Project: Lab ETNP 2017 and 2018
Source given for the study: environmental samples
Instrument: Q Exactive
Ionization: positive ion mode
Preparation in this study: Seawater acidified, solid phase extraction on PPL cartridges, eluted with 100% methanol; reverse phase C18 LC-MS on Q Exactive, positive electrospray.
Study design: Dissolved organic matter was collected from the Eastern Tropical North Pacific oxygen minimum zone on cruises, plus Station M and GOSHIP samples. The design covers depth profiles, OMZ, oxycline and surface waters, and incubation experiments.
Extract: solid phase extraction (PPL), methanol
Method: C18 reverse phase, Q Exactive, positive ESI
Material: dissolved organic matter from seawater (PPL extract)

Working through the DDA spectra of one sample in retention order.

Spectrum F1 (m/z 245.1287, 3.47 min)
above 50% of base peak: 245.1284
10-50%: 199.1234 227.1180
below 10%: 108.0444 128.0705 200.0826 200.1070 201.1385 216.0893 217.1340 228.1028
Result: Composition C14H17N2O2+; not identified further.
Assigned peaks: 245.1284: C14H17N2O2+ (precursor); 228.1028: C14H14NO2+; 227.1180: C14H15N2O+; 217.1340: C13H17N2O+; 216.0893: C12H12N2O2+•; 201.1385: C13H17N2+; 200.1070: C13H14NO+; 200.0826: C13H12O2+•; 199.1234: C13H15N2+; 128.0705: C6H10NO2+; 108.0444: C6H6NO+

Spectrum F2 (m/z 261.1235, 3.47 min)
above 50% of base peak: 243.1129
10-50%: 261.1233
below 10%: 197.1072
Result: Composition C14H17N2O3+; not identified further.
Assigned peaks: 261.1233: C14H17N2O3+ (precursor); 243.1129: C14H15N2O2+; 197.1072: C13H13N2+

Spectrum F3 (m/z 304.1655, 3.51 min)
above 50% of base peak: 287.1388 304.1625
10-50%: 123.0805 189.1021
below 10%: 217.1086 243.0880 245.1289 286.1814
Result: Composition C16H22N3O3+; not identified further.
Assigned peaks: 304.1625: C16H22N3O3+ (precursor); 287.1388: C16H19N2O3+; 245.1289: C14H17N2O2+; 189.1021: C11H13N2O+; 123.0805: C8H11O+

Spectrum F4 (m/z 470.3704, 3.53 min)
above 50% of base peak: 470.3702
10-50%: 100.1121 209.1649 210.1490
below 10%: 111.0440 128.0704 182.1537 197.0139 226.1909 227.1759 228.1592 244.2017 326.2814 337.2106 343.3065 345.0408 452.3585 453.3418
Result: C24H48N5O4+; most likely C24H47N5O4 as [M+H]+. No structure assigned.
Assigned peaks: 470.3702: C24H48N5O4+ (precursor); 453.3418: C24H45N4O4+; 452.3585: C24H46N5O3+; 343.3065: C18H39N4O2+; 244.2017: C12H26N3O2+; 228.1592: C12H22NO3+; 227.1759: C12H23N2O2+; 226.1909: C12H24N3O+; 210.1490: C12H20NO2+; 209.1649: C12H21N2O+; 182.1537: C11H20NO+; 128.0704: C6H10NO2+; 111.0440: C6H7O2+; 100.1121: C6H14N+

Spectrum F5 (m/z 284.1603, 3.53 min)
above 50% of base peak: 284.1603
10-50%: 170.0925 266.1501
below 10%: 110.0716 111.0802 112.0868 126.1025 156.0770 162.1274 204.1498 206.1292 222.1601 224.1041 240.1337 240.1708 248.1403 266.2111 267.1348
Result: Ion formula probably C13H22N3O4+.
Assigned peaks: 284.1603: C13H22N3O4+ (precursor); 267.1348: C13H19N2O4+; 266.1501: C13H20N3O3+; 248.1403: C13H18N3O2+; 240.1708: C12H22N3O2+; 240.1337: C11H18N3O3+; 224.1041: C12H16O4+•; 222.1601: C12H20N3O+; 206.1292: C11H16N3O+; 204.1498: C12H18N3+; 170.0925: C7H12N3O2+; 162.1274: C11H16N+; 156.0770: C6H10N3O2+; 126.1025: C6H12N3+; 112.0868: C5H10N3+; 111.0802: C7H11O+; 110.0716: C5H8N3+

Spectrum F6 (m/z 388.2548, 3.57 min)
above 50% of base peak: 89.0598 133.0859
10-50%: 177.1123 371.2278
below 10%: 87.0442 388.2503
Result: Octaethylene glycol, OCCOCCOCCOCCOCCOCCOCCOCCO; C16H34O9, [M+NH4]+. No standard was run. Likely class: Organooxygen compounds.
Assigned peaks: 388.2503: C16H38NO9+ (precursor); 371.2278: C16H35O9+; 177.1123: C8H17O4+ (*CCOCCOCCOCCO); 133.0859: C6H13O3+ (*CCOCCOCCO); 89.0598: C4H9O2+ (*CCOCCO); 87.0442: C4H7O2+
Structure candidates for C16H34O9 [M+NH4]+, most likely first: Octaethylene glycol, OCCOCCOCCOCCOCCOCCOCCOCCO (0.91); not listed (0.09)

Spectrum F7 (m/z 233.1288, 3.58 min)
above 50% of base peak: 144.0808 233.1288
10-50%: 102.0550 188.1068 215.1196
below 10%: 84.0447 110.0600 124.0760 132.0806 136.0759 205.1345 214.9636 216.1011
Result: Composition C13H17N2O2+; not identified further. Likely class: Indoles and derivatives.
Assigned peaks: 233.1288: C13H17N2O2+ (precursor); 216.1011: C13H14NO2+; 205.1345: C12H17N2O+; 188.1068: C12H14NO+; 144.0808: C10H10N+; 136.0759: C8H10NO+; 132.0806: C9H10N+; 124.0760: C7H10NO+; 110.0600: C6H8NO+; 102.0550: C4H8NO2+; 84.0447: C4H6NO+

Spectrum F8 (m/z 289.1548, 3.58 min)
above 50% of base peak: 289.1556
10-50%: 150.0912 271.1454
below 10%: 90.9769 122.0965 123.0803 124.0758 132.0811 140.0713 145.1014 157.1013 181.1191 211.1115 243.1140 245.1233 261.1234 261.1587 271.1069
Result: Composition C16H21N2O3+; not identified further.
Assigned peaks: 289.1556: C16H21N2O3+ (precursor); 261.1234: C14H17N2O3+; 211.1115: C15H15O+; 157.1013: C12H13+; 150.0912: C9H12NO+; 145.1014: C11H13+; 140.0713: C7H10NO2+; 132.0811: C9H10N+; 124.0758: C7H10NO+; 123.0803: C8H11O+; 122.0965: C8H12N+

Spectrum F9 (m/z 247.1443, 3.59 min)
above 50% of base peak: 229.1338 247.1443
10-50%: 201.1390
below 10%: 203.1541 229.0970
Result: Composition C14H19N2O2+; not identified further.
Assigned peaks: 247.1443: C14H19N2O2+ (precursor); 229.1338: C14H17N2O+; 203.1541: C13H19N2+; 201.1390: C13H17N2+

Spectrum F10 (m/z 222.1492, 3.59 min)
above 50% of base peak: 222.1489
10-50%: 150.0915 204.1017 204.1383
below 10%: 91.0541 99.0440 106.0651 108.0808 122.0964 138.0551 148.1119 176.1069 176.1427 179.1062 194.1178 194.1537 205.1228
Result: Composition C13H20NO2+; not identified further.
Assigned peaks: 222.1489: C13H20NO2+ (precursor); 205.1228: C13H17O2+; 204.1383: C13H18NO+; 194.1537: C12H20NO+; 194.1178: C11H16NO2+; 179.1062: C11H15O2+; 176.1427: C12H18N+; 176.1069: C11H14NO+; 150.0915: C9H12NO+; 148.1119: C10H14N+; 138.0551: C7H8NO2+; 122.0964: C8H12N+; 108.0808: C7H10N+; 106.0651: C7H8N+; 99.0440: C5H7O2+; 91.0541: C7H7+

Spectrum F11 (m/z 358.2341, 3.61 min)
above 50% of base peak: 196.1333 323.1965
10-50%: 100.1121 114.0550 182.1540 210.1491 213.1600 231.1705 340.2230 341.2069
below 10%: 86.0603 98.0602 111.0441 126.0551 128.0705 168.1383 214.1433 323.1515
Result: C17H32N3O5+; most likely C17H31N3O5 as [M+H]+. No structure assigned.
Assigned peaks: 341.2069: C17H29N2O5+; 340.2230: C17H30N3O4+; 323.1965: C17H27N2O4+; 231.1705: C11H23N2O3+; 214.1433: C11H20NO3+; 213.1600: C11H21N2O2+; 210.1491: C12H20NO2+; 196.1333: C11H18NO2+; 182.1540: C11H20NO+; 168.1383: C10H18NO+; 128.0705: C6H10NO2+; 126.0551: C6H8NO2+; 114.0550: C5H8NO2+; 111.0441: C6H7O2+; 100.1121: C6H14N+; 98.0602: C5H8NO+; 86.0603: C4H8NO+

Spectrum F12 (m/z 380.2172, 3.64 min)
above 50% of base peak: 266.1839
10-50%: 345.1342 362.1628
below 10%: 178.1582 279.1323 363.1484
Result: No confident match or formula.

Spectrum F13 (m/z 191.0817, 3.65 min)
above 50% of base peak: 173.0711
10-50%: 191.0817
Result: C10H11N2O2+; most likely C10H10N2O2 as [M+H]+. No structure assigned.
Assigned peaks: 191.0817: C10H11N2O2+ (precursor); 173.0711: C10H9N2O+
Structure candidates for C10H10N2O2 [M+H]+, most likely first: 2-[(1S)-1-hydroxyethyl]-1H-quinazolin-4-one, CC(O)c1nc(O)c2ccccc2n1 (0.13); O=c1[nH]c2cccc3c2n1CCC3O (0.06); 2-hydroxy-2,3-dihydro-1H-pyrazolo[1,2-a]indazol-5-one, O=c1c2ccccc2n2n1CC(O)C2 (0.04); not listed (0.77)

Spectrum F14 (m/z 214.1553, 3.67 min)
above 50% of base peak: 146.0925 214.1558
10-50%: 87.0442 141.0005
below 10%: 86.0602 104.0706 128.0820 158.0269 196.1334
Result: C10H20N3O2+; most likely C10H19N3O2 as [M+H]+. No structure assigned.
Assigned peaks: 214.1558: C10H20N3O2+ (precursor); 146.0925: C5H12N3O2+; 128.0820: C5H10N3O+; 104.0706: C4H10NO2+; 87.0442: C4H7O2+; 86.0602: C4H8NO+
Structure candidates for C10H19N3O2 [M+H]+, most likely first: CC(C)=CCNC(N)=NCCCC(=O)O (0.21); N-(3-carboxypropyl)-N-(3-methyl-2-butenyl) guanidine, CC(C)=CCN(CCCC(=O)O)C(=N)N (0.10); CC(C)=CCOC(=O)CCCN=C(N)N (in silico) (0.06); not listed (0.63)

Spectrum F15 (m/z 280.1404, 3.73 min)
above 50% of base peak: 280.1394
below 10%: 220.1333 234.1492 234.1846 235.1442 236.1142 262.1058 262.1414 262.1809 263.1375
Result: No annotation.

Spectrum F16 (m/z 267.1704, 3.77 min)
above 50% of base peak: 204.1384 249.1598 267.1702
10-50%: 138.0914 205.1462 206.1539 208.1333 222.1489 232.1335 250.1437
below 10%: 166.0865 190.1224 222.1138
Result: Composition C14H23N2O3+; not identified further.
Assigned peaks: 267.1702: C14H23N2O3+ (precursor); 250.1437: C14H20NO3+; 249.1598: C14H21N2O2+; 232.1335: C14H18NO2+; 222.1489: C13H20NO2+; 208.1333: C12H18NO2+; 206.1539: C13H20NO+; 205.1462: C13H19NO+•; 204.1384: C13H18NO+; 190.1224: C12H16NO+; 166.0865: C9H12NO2+; 138.0914: C8H12NO+

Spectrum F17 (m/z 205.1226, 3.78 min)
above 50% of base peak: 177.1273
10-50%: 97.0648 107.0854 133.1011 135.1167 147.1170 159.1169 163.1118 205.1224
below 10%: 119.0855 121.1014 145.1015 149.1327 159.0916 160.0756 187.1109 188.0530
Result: Composition C13H17O2+; not identified further.
Assigned peaks: 205.1224: C13H17O2+ (precursor); 187.1109: C13H15O+; 177.1273: C12H17O+; 163.1118: C11H15O+; 159.1169: C12H15+; 149.1327: C11H17+; 147.1170: C11H15+; 145.1015: C11H13+; 135.1167: C10H15+; 133.1011: C10H13+; 121.1014: C9H13+; 119.0855: C9H11+; 107.0854: C8H11+; 97.0648: C6H9O+

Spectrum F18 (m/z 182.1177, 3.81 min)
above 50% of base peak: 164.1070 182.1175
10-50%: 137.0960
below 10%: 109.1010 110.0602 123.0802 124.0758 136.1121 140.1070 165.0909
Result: C10H16NO2+; most likely C10H15NO2 as [M+H]+. No structure assigned.
Assigned peaks: 182.1175: C10H16NO2+ (precursor); 165.0909: C10H13O2+; 164.1070: C10H14NO+; 140.1070: C8H14NO+; 137.0960: C9H13O+; 136.1121: C9H14N+; 124.0758: C7H10NO+; 123.0802: C8H11O+; 110.0602: C6H8NO+; 109.1010: C8H13+

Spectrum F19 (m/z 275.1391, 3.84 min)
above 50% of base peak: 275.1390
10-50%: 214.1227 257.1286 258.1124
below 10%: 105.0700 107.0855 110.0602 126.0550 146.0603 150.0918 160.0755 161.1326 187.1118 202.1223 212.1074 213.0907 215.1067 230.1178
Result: Composition C15H19N2O3+; not identified further.
Assigned peaks: 275.1390: C15H19N2O3+ (precursor); 258.1124: C15H16NO3+; 257.1286: C15H17N2O2+; 230.1178: C14H16NO2+; 215.1067: C14H15O2+; 214.1227: C14H16NO+; 213.0907: C14H13O2+; 212.1074: C14H14NO+; 202.1223: C13H16NO+; 187.1118: C13H15O+; 161.1326: C12H17+; 160.0755: C10H10NO+; 150.0918: C9H12NO+; 146.0603: C9H8NO+; 126.0550: C6H8NO2+; 110.0602: C6H8NO+; 107.0855: C8H11+; 105.0700: C8H9+

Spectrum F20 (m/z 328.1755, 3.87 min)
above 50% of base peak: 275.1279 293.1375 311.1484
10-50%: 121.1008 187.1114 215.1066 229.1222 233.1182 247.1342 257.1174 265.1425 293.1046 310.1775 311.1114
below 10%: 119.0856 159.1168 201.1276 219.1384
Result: C16H26NO6+; most likely C16H22O6 as [M+NH4]+. No structure assigned.
Assigned peaks: 311.1484: C16H23O6+; 293.1375: C16H21O5+; 275.1279: C16H19O4+; 265.1425: C15H21O4+; 257.1174: C16H17O3+; 233.1182: C14H17O3+; 229.1222: C15H17O2+; 219.1384: C14H19O2+; 215.1066: C14H15O2+; 201.1276: C14H17O+; 187.1114: C13H15O+; 159.1168: C12H15+; 121.1008: C9H13+; 119.0856: C9H11+

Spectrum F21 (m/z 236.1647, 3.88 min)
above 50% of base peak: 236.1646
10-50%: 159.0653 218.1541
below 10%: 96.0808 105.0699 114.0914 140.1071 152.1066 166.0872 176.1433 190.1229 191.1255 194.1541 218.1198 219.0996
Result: Composition C14H22NO2+; not identified further.
Assigned peaks: 236.1646: C14H22NO2+ (precursor); 218.1541: C14H20NO+; 194.1541: C12H20NO+; 190.1229: C12H16NO+; 176.1433: C12H18N+; 166.0872: C9H12NO2+; 152.1066: C9H14NO+; 140.1071: C8H14NO+; 114.0914: C6H12NO+; 105.0699: C8H9+; 96.0808: C6H10N+

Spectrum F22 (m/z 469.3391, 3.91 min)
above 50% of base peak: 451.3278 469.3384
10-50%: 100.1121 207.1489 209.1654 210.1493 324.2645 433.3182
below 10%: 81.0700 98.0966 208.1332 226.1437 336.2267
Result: C24H45N4O5+; most likely C24H44N4O5 as [M+H]+. No structure assigned. Likely class: Lactams.
Assigned peaks: 469.3384: C24H45N4O5+ (precursor); 451.3278: C24H43N4O4+; 433.3182: C24H41N4O3+; 324.2645: C18H34N3O2+; 226.1437: C12H20NO3+; 210.1493: C12H20NO2+; 209.1654: C12H21N2O+; 208.1332: C12H18NO2+; 207.1489: C12H19N2O+; 100.1121: C6H14N+; 98.0966: C6H12N+; 81.0700: C6H9+

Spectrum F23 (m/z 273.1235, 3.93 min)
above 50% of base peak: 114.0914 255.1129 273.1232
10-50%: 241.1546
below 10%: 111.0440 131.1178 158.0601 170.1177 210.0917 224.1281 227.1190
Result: Composition C15H17N2O3+; not identified further.
Assigned peaks: 273.1232: C15H17N2O3+ (precursor); 255.1129: C15H15N2O2+; 210.0917: C14H12NO+; 158.0601: C10H8NO+; 114.0914: C6H12NO+; 111.0440: C6H7O2+

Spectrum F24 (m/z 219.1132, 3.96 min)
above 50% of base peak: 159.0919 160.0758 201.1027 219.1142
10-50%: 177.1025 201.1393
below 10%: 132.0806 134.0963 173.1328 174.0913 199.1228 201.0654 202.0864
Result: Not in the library, but it fragments like C5:0 Serotonin (CCCCC(=O)NCCc1c[nH]c2ccc(O)cc12) offset by -42.0470 = -C3H6. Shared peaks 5, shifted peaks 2. So [M+H]+ of C12H14N2O2. Treat the relationship as a lead only.
Assigned peaks: 219.1142: C12H15N2O2+ (precursor); 202.0864: C12H12NO2+; 201.1027: C12H13N2O+; 177.1025: C10H13N2O+; 160.0758: C10H10NO+; 159.0919: C10H11N2+; 132.0806: C9H10N+

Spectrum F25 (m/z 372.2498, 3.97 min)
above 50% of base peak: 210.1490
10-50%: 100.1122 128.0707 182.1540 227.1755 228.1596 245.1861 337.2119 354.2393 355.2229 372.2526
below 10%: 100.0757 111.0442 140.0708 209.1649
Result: C18H34N3O5+; most likely C18H33N3O5 as [M+H]+. No structure assigned. Likely class: Fatty Acyls.
Assigned peaks: 372.2526: C18H34N3O5+ (precursor); 355.2229: C18H31N2O5+; 354.2393: C18H32N3O4+; 337.2119: C18H29N2O4+; 245.1861: C12H25N2O3+; 228.1596: C12H22NO3+; 227.1755: C12H23N2O2+; 210.1490: C12H20NO2+; 209.1649: C12H21N2O+; 182.1540: C11H20NO+; 140.0708: C7H10NO2+; 128.0707: C6H10NO2+; 111.0442: C6H7O2+; 100.1122: C6H14N+; 100.0757: C5H10NO+

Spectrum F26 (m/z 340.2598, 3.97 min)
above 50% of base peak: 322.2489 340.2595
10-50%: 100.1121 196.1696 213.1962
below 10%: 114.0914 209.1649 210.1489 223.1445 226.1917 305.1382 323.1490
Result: C18H34N3O3+; most likely C18H33N3O3 as [M+H]+. No structure assigned. Likely class: Lactams.
Assigned peaks: 340.2595: C18H34N3O3+ (precursor); 322.2489: C18H32N3O2+; 226.1917: C12H24N3O+; 223.1445: C12H19N2O2+; 213.1962: C12H25N2O+; 210.1489: C12H20NO2+; 209.1649: C12H21N2O+; 196.1696: C12H22NO+; 114.0914: C6H12NO+; 100.1121: C6H14N+
Structure candidates for C18H33N3O3 [M+H]+, most likely first: O=C1CCCCCNC(=O)CCCCC(=O)NCCCCCCN1 (in silico) (0.17); O=C1CCCCCNC(=O)CCCCCNC(=O)CCCCCN1 (0.12); not listed (0.71)

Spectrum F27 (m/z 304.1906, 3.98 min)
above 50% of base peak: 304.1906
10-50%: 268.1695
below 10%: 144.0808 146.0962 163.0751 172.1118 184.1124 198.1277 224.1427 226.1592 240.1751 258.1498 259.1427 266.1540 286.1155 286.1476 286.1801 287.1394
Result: Composition C18H26NO3+; not identified further.
Assigned peaks: 304.1906: C18H26NO3+ (precursor); 286.1801: C18H24NO2+; 268.1695: C18H22NO+; 258.1498: C16H20NO2+; 240.1751: C17H22N+; 226.1592: C16H20N+; 224.1427: C16H18N+; 198.1277: C14H16N+; 184.1124: C13H14N+; 172.1118: C12H14N+; 163.0751: C10H11O2+; 146.0962: C10H12N+; 144.0808: C10H10N+

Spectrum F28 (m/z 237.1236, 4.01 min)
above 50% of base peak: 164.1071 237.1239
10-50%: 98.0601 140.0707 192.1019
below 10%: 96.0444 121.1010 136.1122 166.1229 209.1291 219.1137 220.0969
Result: Composition C12H17N2O3+; not identified further.
Assigned peaks: 237.1239: C12H17N2O3+ (precursor); 220.0969: C12H14NO3+; 219.1137: C12H15N2O2+; 209.1291: C11H17N2O2+; 192.1019: C11H14NO2+; 166.1229: C10H16NO+; 164.1071: C10H14NO+; 140.0707: C7H10NO2+; 136.1122: C9H14N+; 121.1010: C9H13+; 98.0601: C5H8NO+; 96.0444: C5H6NO+

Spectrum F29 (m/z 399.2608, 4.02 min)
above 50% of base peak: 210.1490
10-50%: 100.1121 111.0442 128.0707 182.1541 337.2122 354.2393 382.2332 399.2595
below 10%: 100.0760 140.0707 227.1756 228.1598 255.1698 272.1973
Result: C19H35N4O5+; most likely C19H34N4O5 as [M+H]+. No structure assigned. Likely class: Carboxylic acids and derivatives.
Assigned peaks: 399.2595: C19H35N4O5+ (precursor); 382.2332: C19H32N3O5+; 354.2393: C18H32N3O4+; 337.2122: C18H29N2O4+; 272.1973: C13H26N3O3+; 255.1698: C13H23N2O3+; 228.1598: C12H22NO3+; 227.1756: C12H23N2O2+; 210.1490: C12H20NO2+; 182.1541: C11H20NO+; 140.0707: C7H10NO2+; 128.0707: C6H10NO2+; 111.0442: C6H7O2+; 100.1121: C6H14N+; 100.0760: C5H10NO+
